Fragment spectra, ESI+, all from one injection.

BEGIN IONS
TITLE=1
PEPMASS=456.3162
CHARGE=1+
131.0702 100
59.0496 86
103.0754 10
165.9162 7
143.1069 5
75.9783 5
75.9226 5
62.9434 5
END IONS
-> Likely formula C21H42O9 ([M+NH4]+, ion C21H46NO9+). tR 4.3 min.
Candidates for C21H42O9 [M+NH4]+, with the chance of each: CC(O)COC(C)COC(C)COC(C)COC(C)COC(C)COC(C)C(=O)O (in silico): 0.15; CC(O)COC(C)COC(C)COC(C)COC(C)COC(C)COCCC(=O)O: 0.05; something else: 0.80
Assigned peaks: 143.1069 C8H15O2+; 131.0702 C6H11O3+; 103.0754 C5H11O2+; 59.0496 C3H7O+

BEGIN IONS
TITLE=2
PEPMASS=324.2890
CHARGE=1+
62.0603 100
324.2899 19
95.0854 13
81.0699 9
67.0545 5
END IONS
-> [M+H]+ of NAE 18:2, C20H37NO2. tR 7.0 min.
Assigned peaks: 324.2899 precursor; 95.0854 C7H11+; 81.0699 C6H9+; 67.0545 C5H7+; 62.0603 C2H8NO+

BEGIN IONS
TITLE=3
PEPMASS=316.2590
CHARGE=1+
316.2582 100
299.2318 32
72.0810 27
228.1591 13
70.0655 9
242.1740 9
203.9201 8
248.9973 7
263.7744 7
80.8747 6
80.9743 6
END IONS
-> Likely formula C16H33N3O3 ([M+H]+, ion C16H34N3O3+). tR 1.3 min.
Candidates for C16H33N3O3 [M+H]+, with the chance of each: NCCCCNCCCNC(=O)CCCCCCCC(=O)O (in silico): 0.12; CC(C)(CCC(=O)O)CCC(=O)NCCCNCCCCN (in silico): 0.03; something else: 0.85
Assigned peaks: 316.2582 precursor; 299.2318 C16H31N2O3+ (NH3 lost); 242.1740 C13H24NO3+ (C3H10N2 lost); 228.1591 C12H22NO3+ (C4H12N2 lost); 72.0810 C4H10N+; 70.0655 C4H8N+

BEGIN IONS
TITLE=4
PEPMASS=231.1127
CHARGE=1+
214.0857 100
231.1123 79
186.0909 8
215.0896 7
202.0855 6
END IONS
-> Likely formula C13H14N2O2 ([M+H]+, ion C13H15N2O2+). tR 2.2 min.
Assigned peaks: 231.1123 precursor; 214.0857 C13H12NO2+ (NH3 lost); 202.0855 C12H12NO2+ (CH3N lost); 186.0909 C12H12NO+ (CH3NO lost)

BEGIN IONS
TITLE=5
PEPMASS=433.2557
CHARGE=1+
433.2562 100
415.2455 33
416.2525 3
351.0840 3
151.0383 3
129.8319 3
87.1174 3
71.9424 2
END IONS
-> Composition C23H38NaO6+; not identified further. tR 3.1 min.
Assigned peaks: 433.2562 precursor; 415.2455 C23H36NaO5+ (H2O lost); 151.0383 C8H7O3+; 87.1174 C6H15+

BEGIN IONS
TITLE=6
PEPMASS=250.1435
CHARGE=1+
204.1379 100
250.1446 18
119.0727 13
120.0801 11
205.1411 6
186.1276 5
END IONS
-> Composition C14H20NO3+; not identified further. Class: Carboxylic acids and derivatives. tR 2.2 min.
Assigned peaks: 250.1446 precursor; 204.1379 C13H18NO+ (CH2O2 lost); 186.1276 C13H16N+ (CH2O2 + H2O lost); 120.0801 C8H10N+; 119.0727 C8H9N+•

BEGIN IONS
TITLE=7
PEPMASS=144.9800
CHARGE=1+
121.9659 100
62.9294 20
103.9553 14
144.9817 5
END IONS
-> No annotation. tR 8.6 min.

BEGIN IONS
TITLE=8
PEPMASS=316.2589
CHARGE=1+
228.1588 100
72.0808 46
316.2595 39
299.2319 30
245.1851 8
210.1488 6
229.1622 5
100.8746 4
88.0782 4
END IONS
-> Likely formula C16H33N3O3 ([M+H]+, ion C16H34N3O3+). tR 0.9 min.
Candidates for C16H33N3O3 [M+H]+, with the chance of each: NCCCCNCCCNC(=O)CCCCCCCC(=O)O (in silico): 0.14; NCCCNCCCCNC(=O)CCCCCCCC(=O)O (in silico): 0.06; something else: 0.80
Assigned peaks: 316.2595 precursor; 299.2319 C16H31N2O3+ (NH3 lost); 245.1851 C12H25N2O3+ (C4H9N lost); 228.1588 C12H22NO3+ (C4H12N2 lost); 72.0808 C4H10N+

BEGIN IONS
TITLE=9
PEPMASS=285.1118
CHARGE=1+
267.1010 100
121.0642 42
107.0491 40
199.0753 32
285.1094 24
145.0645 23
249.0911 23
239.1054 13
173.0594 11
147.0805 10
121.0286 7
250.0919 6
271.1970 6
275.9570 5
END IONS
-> Likely formula C17H16O4 ([M+H]+, ion C17H17O4+). tR 3.1 min.
Assigned peaks: 285.1094 precursor; 267.1010 C17H15O3+ (H2O lost); 249.0911 C17H13O2+ (2 H2O lost); 239.1054 C16H15O2+ (CH2O2 lost); 199.0753 C13H11O2+ (C4H6O2 lost); 173.0594 C11H9O2+; 147.0805 C10H11O+; 145.0645 C10H9O+; 121.0642 C8H9O+; 121.0286 C7H5O2+; 107.0491 C7H7O+

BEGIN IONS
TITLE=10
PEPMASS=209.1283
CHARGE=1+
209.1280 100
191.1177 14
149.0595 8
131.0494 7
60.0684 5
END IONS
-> Composition C11H17N2O2+; not identified further. tR 0.6 min.
Assigned peaks: 209.1280 precursor; 191.1177 C11H15N2O+ (H2O lost); 149.0595 C9H9O2+ (C2H8N2 lost); 131.0494 C9H7O+ (C2H10N2O lost)

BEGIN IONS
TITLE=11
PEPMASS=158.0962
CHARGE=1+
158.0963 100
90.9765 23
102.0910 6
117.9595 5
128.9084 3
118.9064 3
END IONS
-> Not annotated. tR 10.8 min.

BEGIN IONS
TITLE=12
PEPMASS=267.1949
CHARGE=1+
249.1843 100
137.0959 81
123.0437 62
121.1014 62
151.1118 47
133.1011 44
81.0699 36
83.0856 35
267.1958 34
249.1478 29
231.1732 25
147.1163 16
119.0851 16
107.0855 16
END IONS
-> Composition C16H27O3+; not identified further. tR 4.4 min.
Assigned peaks: 267.1958 precursor; 249.1843 C16H25O2+ (H2O lost); 231.1732 C16H23O+ (2 H2O lost); 151.1118 C10H15O+; 147.1163 C11H15+; 137.0959 C9H13O+; 133.1011 C10H13+; 123.0437 C7H7O2+; 121.1014 C9H13+; 119.0851 C9H11+; 107.0855 C8H11+; 83.0856 C6H11+; 81.0699 C6H9+

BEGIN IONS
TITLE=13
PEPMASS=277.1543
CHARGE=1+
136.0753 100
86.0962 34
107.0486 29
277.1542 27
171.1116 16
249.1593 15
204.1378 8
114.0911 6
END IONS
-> Level 2: Cyclo(Tyr-Leu) | C15H20N2O3 | [M+H]+ | CC(C)CC1NC(=O)C(Cc2ccc(O)cc2)NC1=O No standard was run, so an isomer is possible. tR 2.4 min.
Assigned peaks: 277.1542 precursor; 249.1593 C14H21N2O2+ (CO lost); 171.1116 C8H15N2O2+; 136.0753 C8H10NO+; 107.0486 C7H7O+; 86.0962 C5H12N+

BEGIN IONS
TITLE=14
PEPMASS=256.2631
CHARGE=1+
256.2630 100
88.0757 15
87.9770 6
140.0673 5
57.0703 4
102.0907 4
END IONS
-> Likely formula C16H33NO ([M+H]+, ion C16H34NO+). tR 7.6 min.
Candidates for C16H33NO [M+H]+, with the chance of each: 4-Dodecylmorpholine, CCCCCCCCCCCCN1CCOCC1: 0.46; Palmitamide, CCCCCCCCCCCCCCCC(N)=O: 0.14; something else: 0.40
Assigned peaks: 256.2630 precursor; 102.0907 C5H12NO+; 88.0757 C4H10NO+; 57.0703 C4H9+

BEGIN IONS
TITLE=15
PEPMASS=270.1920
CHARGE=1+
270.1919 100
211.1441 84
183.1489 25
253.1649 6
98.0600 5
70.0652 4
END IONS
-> Likely formula C12H23N5O2 ([M+H]+, ion C12H24N5O2+). tR 0.7 min.
Candidates for C12H23N5O2 [M+H]+, with the chance of each: cyclo(L-Leu-Arg), CC(C)CC1NC(=O)C(CCCNC(=N)N)NC1=O: 0.44; CCC(C)C1NC(=O)C(CCCNC(=N)N)NC1=O (in silico): 0.07; something else: 0.49
Assigned peaks: 270.1919 precursor; 253.1649 C12H21N4O2+ (NH3 lost); 211.1441 C11H19N2O2+ (CH5N3 lost); 183.1489 C10H19N2O+ (C2H5N3O lost); 98.0600 C5H8NO+; 70.0652 C4H8N+

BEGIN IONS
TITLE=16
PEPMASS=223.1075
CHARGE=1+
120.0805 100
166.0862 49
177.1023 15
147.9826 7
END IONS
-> Glycyl-phenylalanine, NCC(=O)NC(Cc1ccccc1)C(=O)O or a close isomer (C11H14N2O3, [M+H]+). Class: Carboxylic acids and derivatives. tR 0.9 min.
Candidates for C11H14N2O3 [M+H]+, with the chance of each: Glycyl-phenylalanine, NCC(=O)NC(Cc1ccccc1)C(=O)O: 0.93; something else: 0.07
Assigned peaks: 177.1023 C10H13N2O+ (CH2O2 lost); 166.0862 C9H12NO2+ (C2H3NO lost); 120.0805 C8H10N+

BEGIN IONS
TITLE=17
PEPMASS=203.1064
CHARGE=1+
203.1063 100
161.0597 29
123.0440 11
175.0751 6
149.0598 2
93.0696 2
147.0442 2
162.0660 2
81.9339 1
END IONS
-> Composition C13H15O2+; not identified further. May be an in-source fragment. tR 3.7 min.
Assigned peaks: 203.1063 precursor; 175.0751 C11H11O2+ (C2H4 lost); 161.0597 C10H9O2+ (C3H6 lost); 149.0598 C9H9O2+ (C4H6 lost); 147.0442 C9H7O2+ (C4H8 lost); 123.0440 C7H7O2+ (C6H8 lost); 93.0696 C7H9+

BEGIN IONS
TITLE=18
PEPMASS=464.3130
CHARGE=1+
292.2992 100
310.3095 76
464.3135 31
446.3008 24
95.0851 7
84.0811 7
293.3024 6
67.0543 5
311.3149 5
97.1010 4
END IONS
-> Likely formula C23H46NO6P ([M+H]+, ion C23H47NO6P+). Class: Glycerophospholipids. tR 6.5 min.
Candidates for C23H46NO6P [M+H]+, with the chance of each: CCCCCC=CCC=CCCCCCCCCNCCOP(=O)(O)OCC(O)CO (in silico): 0.13; something else: 0.87
Assigned peaks: 464.3135 precursor; 446.3008 C23H45NO5P+ (H2O lost); 310.3095 C20H40NO+; 292.2992 C20H38N+; 97.1010 C7H13+; 95.0851 C7H11+; 84.0811 C5H10N+; 67.0543 C5H7+

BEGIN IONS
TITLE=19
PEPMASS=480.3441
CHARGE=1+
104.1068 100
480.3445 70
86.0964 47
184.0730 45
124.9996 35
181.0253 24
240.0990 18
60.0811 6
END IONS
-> Likely formula C24H50NO6P ([M+H]+, ion C24H51NO6P+). Class: Glycerophospholipids. tR 6.4 min.
Assigned peaks: 480.3445 precursor; 240.0990 C8H19NO5P+; 184.0730 C5H15NO4P+; 181.0253 C5H10O5P+; 124.9996 C2H6O4P+; 104.1068 C5H14NO+; 86.0964 C5H12N+; 60.0811 C3H10N+

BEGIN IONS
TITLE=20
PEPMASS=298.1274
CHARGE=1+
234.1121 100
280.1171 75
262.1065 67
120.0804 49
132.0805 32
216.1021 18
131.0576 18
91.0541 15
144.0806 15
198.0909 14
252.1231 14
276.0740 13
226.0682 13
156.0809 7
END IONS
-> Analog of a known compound (O=CC(NC(Cc1ccccc1)C(=O)O)C(O)C(O)C(O)CO); mass difference -30.0106, -CH2O. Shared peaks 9, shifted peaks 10. That gives C14H19NO6 ([M+H]+). The link is tentative. tR 0.5 min.
Assigned peaks: 280.1171 C14H18NO5+ (H2O lost); 262.1065 C14H16NO4+ (2 H2O lost); 252.1231 C13H18NO4+ (CH2O2 lost); 234.1121 C13H16NO3+ (CH2O2 + H2O lost); 216.1021 C13H14NO2+ (CH6O4 lost); 198.0909 C13H12NO+; 156.0809 C11H10N+; 144.0806 C10H10N+; 132.0805 C9H10N+; 120.0804 C8H10N+; 91.0541 C7H7+

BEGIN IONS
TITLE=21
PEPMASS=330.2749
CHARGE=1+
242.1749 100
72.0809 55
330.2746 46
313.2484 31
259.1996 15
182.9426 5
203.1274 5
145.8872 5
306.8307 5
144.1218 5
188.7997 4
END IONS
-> Likely formula C17H35N3O3 ([M+H]+, ion C17H36N3O3+). tR 2.3 min.
Candidates for C17H35N3O3 [M+H]+, with the chance of each: NCCCCNCCCNC(=O)CCCCCCCCC(=O)O (in silico): 0.14; NCCCNCCCCNC(=O)CCCCCCCCC(=O)O (in silico): 0.07; something else: 0.79
Assigned peaks: 330.2746 precursor; 313.2484 C17H33N2O3+ (NH3 lost); 242.1749 C13H24NO3+ (C4H12N2 lost); 72.0809 C4H10N+

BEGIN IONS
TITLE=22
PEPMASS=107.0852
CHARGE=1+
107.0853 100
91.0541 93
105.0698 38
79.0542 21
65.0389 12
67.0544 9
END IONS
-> Composition C8H11+; not identified further. tR 5.5 min.
Assigned peaks: 107.0853 precursor; 91.0541 C7H7+ (CH4 lost); 79.0542 C6H7+ (C2H4 lost); 67.0544 C5H7+ (C3H4 lost); 65.0389 C5H5+ (C3H6 lost)

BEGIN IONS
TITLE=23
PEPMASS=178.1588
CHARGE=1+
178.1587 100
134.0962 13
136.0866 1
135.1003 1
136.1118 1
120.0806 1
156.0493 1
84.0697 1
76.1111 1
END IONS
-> Composition C12H20N+; not identified further. tR 11.7 min.
Assigned peaks: 178.1587 precursor; 136.1118 C9H14N+ (C3H6 lost); 134.0962 C9H12N+ (C3H8 lost); 120.0806 C8H10N+ (C4H10 lost)

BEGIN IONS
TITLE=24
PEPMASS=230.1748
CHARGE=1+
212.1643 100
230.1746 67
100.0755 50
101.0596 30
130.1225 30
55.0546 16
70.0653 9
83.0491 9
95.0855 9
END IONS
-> Composition C12H24NO3+; not identified further. tR 2.6 min.
Assigned peaks: 230.1746 precursor; 212.1643 C12H22NO2+ (H2O lost); 130.1225 C7H16NO+; 101.0596 C5H9O2+; 100.0755 C5H10NO+; 95.0855 C7H11+; 83.0491 C5H7O+; 70.0653 C4H8N+; 55.0546 C4H7+

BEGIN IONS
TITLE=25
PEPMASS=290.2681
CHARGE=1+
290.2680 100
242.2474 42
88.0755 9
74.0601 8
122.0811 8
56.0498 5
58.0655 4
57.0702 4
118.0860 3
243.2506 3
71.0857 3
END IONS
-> Composition C16H36NO3+; not identified further. tR 5.1 min.
Assigned peaks: 290.2680 precursor; 242.2474 C15H32NO+ (CH4O2 lost); 122.0811 C4H12NO3+; 118.0860 C5H12NO2+; 88.0755 C4H10NO+; 74.0601 C3H8NO+; 71.0857 C5H11+; 58.0655 C3H8N+; 57.0702 C4H9+; 56.0498 C3H6N+

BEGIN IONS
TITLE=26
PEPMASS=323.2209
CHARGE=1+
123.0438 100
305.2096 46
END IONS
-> Likely formula C19H30O4 ([M+H]+, ion C19H31O4+). tR 5.7 min.
Candidates for C19H30O4 [M+H]+, with the chance of each: O=C(O)CCCCCCCCCCCCc1cc(O)cc(O)c1 (in silico): 0.17; something else: 0.83
Assigned peaks: 305.2096 C19H29O3+ (H2O lost); 123.0438 C7H7O2+

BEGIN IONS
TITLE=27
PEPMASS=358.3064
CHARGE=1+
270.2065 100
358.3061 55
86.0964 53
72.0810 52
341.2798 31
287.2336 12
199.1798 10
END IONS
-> Likely formula C19H39N3O3 ([M+H]+, ion C19H40N3O3+). tR 3.0 min.
Candidates for C19H39N3O3 [M+H]+, with the chance of each: NCCCCNCCCNC(=O)CCCCCCCCCCC(=O)O (in silico): 0.14; NCCCNCCCCNC(=O)CCCCCCCCCCC(=O)O (in silico): 0.03; something else: 0.83
Assigned peaks: 358.3061 precursor; 341.2798 C19H37N2O3+ (NH3 lost); 287.2336 C15H31N2O3+ (C4H9N lost); 270.2065 C15H28NO3+ (C4H12N2 lost); 199.1798 C11H23N2O+; 86.0964 C5H12N+; 72.0810 C4H10N+

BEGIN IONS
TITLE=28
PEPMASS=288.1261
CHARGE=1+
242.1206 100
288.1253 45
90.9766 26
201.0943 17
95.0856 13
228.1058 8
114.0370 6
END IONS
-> Best ion formula, uncertain: C13H22NO4S+. tR 3.1 min.
Assigned peaks: 288.1253 precursor; 242.1206 C12H20NO2S+ (CH2O2 lost); 228.1058 C11H18NO2S+ (C2H4O2 lost); 201.0943 C10H17O2S+ (C3H5NO2 lost); 114.0370 C5H8NS+; 95.0856 C7H11+

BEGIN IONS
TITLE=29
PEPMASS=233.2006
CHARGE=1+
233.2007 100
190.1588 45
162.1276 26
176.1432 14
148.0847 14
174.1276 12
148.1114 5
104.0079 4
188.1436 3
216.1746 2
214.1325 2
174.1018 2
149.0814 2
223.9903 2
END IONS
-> Likely formula C15H24N2 ([M+H]+, ion C15H25N2+). tR 11.8 min.
Assigned peaks: 233.2007 precursor; 216.1746 C15H22N+ (NH3 lost); 190.1588 C13H20N+ (C2H5N lost); 188.1436 C13H18N+ (C2H7N lost); 176.1432 C12H18N+ (C3H7N lost); 174.1276 C12H16N+ (C3H9N lost); 162.1276 C11H16N+ (C4H9N lost); 148.1114 C10H14N+ (C5H11N lost)

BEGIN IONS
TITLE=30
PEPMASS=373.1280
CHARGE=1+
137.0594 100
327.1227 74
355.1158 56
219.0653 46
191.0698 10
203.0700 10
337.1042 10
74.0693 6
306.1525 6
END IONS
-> Composition C20H21O7+; not identified further. tR 3.5 min.
Assigned peaks: 355.1158 C20H19O6+ (H2O lost); 327.1227 C19H19O5+ (CH2O2 lost); 219.0653 C12H11O4+; 203.0700 C12H11O3+; 191.0698 C11H11O3+; 137.0594 C8H9O2+

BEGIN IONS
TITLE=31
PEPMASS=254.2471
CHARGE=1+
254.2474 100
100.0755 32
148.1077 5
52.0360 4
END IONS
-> Composition C16H32NO+; not identified further. tR 5.2 min.
Assigned peaks: 254.2474 precursor; 100.0755 C5H10NO+

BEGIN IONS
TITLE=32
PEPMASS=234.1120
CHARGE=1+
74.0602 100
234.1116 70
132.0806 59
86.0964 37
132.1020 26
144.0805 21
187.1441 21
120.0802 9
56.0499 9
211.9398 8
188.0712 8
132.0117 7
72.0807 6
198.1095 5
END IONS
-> Best ion formula, uncertain: C13H16NO3+. tR 0.5 min.
Assigned peaks: 234.1116 precursor; 188.0712 C11H10NO2+ (C2H6O lost); 144.0805 C10H10N+ (C3H6O3 lost); 132.0806 C9H10N+; 120.0802 C8H10N+; 86.0964 C5H12N+; 74.0602 C3H8NO+; 72.0807 C4H10N+; 56.0499 C3H6N+

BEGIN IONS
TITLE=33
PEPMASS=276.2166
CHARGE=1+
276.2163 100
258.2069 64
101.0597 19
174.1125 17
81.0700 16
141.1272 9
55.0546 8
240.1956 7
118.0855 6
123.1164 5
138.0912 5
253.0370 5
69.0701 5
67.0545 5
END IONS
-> Likely formula C14H29NO4 ([M+H]+, ion C14H30NO4+). tR 2.7 min.
Assigned peaks: 276.2163 precursor; 258.2069 C14H28NO3+ (H2O lost); 240.1956 C14H26NO2+ (2 H2O lost); 174.1125 C8H16NO3+; 141.1272 C9H17O+; 138.0912 C8H12NO+; 123.1164 C9H15+; 118.0855 C5H12NO2+; 101.0597 C5H9O2+; 81.0700 C6H9+; 69.0701 C5H9+; 67.0545 C5H7+; 55.0546 C4H7+

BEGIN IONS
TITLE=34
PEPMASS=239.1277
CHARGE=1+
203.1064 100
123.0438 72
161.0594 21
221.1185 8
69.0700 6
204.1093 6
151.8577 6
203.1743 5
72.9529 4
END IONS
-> Likely formula C13H18O4 ([M+H]+, ion C13H19O4+). tR 3.7 min.
Candidates for C13H18O4 [M+H]+, with the chance of each: 7-(3,5-dihydroxyphenyl)heptanoic acid, O=C(O)CCCCCCc1cc(O)cc(O)c1 (in silico): 0.19; something else: 0.81
Assigned peaks: 203.1064 C13H15O2+ (2 H2O lost); 161.0594 C10H9O2+ (C3H10O2 lost); 123.0438 C7H7O2+; 69.0700 C5H9+

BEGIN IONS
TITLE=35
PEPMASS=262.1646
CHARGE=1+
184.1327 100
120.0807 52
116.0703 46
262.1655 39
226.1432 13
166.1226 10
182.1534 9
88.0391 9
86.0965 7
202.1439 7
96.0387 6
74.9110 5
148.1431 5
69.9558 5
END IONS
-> Likely formula C12H23NO5 ([M+H]+, ion C12H24NO5+). tR 2.2 min.
Assigned peaks: 262.1655 precursor; 226.1432 C12H20NO3+ (2 H2O lost); 202.1439 C10H20NO3+ (C2H4O2 lost); 184.1327 C10H18NO2+ (C2H6O3 lost); 182.1534 C11H20NO+ (CH4O4 lost); 166.1226 C10H16NO+ (C2H8O4 lost); 120.0807 C8H10N+; 116.0703 C5H10NO2+; 88.0391 C3H6NO2+; 86.0965 C5H12N+

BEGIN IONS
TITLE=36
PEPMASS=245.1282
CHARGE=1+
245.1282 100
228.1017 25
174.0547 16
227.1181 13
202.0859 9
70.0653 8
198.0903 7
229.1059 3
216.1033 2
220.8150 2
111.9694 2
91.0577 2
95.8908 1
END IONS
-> Likely formula C14H16N2O2 ([M+H]+, ion C14H17N2O2+). tR 2.5 min.
Assigned peaks: 245.1282 precursor; 228.1017 C14H14NO2+ (NH3 lost); 227.1181 C14H15N2O+ (H2O lost); 202.0859 C12H12NO2+ (C2H5N lost); 198.0903 C13H12NO+ (CH5NO lost); 174.0547 C10H8NO2+ (C4H9N lost); 70.0653 C4H8N+

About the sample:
Source: Rattus norvegicus
Acquired on: Q Exactive
Study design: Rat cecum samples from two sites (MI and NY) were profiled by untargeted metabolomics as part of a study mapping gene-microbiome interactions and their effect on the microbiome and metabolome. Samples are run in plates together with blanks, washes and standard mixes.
Setting: site NY
Extract: 50% MeOH
Material: cecum
Method: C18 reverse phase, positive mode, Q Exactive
Project: CMI - SEED - Cecum Metabolomics
